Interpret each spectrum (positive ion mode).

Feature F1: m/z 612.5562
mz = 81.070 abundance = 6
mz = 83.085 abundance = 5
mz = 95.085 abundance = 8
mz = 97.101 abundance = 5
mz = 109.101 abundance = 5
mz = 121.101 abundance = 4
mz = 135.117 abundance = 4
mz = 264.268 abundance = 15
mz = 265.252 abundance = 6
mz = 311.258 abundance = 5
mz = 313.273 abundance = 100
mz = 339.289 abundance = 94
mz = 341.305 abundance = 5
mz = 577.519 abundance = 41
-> DG 16:0_18:1, C37H70O5, [M+NH4]+; diacylglycerol by its class-specific fragments. Chain lengths come from the fragments; sn-positions and double-bond positions are open. Elutes at 1829 s.

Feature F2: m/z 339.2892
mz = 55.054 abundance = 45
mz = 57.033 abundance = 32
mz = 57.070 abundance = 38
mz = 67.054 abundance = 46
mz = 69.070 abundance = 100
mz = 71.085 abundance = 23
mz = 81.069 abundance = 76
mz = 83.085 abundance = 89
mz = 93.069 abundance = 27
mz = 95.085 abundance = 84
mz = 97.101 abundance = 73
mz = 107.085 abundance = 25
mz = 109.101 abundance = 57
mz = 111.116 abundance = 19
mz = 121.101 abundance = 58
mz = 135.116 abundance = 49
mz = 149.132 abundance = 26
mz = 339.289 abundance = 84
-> Ion formula C21H39O3+; adduct and structure open. Class: Glycerolipids. Confidence 1.00. Possibly an in-source product of F1. Elutes at 1830 s.

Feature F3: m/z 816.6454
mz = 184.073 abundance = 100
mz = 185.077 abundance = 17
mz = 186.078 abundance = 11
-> Fragments are those of a phosphatidylcholine. Mass fits PC 38:1, C46H90NO8P, as [M+H]+. Elutes at 1836 s.

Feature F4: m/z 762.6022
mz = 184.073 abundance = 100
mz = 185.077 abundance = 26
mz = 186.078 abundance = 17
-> [M+H]+ of PC 34:0, C42H84NO8P (rule-based lipid annotation). Elutes at 1843 s.

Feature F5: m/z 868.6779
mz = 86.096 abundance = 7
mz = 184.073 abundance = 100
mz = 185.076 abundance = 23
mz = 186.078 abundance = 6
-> Fragments are those of a phosphatidylcholine. Mass fits PC 42:3, C50H94NO8P, as [M+H]+. Elutes at 1845 s.

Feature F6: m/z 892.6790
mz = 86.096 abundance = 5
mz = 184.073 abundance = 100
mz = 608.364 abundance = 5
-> Fragments are those of a phosphatidylcholine. Mass fits PC 44:5, C52H94NO8P, as [M+H]+. Elutes at 1847 s.

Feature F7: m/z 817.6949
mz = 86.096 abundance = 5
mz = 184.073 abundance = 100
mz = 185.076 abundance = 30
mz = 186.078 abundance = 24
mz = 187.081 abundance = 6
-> No confident match or formula. Elutes at 1848 s.

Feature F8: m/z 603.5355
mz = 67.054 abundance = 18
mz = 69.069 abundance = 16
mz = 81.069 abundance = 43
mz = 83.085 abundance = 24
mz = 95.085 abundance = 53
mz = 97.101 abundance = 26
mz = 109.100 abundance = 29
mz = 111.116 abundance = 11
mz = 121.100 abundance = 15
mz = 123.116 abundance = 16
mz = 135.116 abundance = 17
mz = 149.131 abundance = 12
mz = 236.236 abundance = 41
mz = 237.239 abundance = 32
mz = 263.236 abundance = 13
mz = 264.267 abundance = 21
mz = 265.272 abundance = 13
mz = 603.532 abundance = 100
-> Ion formula C39H71O4+; adduct and structure open. Confidence 0.94. Elutes at 1849 s.

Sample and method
Organism: Homo sapiens
Mass spectrometer: Orbitrap Eclipse
Preparation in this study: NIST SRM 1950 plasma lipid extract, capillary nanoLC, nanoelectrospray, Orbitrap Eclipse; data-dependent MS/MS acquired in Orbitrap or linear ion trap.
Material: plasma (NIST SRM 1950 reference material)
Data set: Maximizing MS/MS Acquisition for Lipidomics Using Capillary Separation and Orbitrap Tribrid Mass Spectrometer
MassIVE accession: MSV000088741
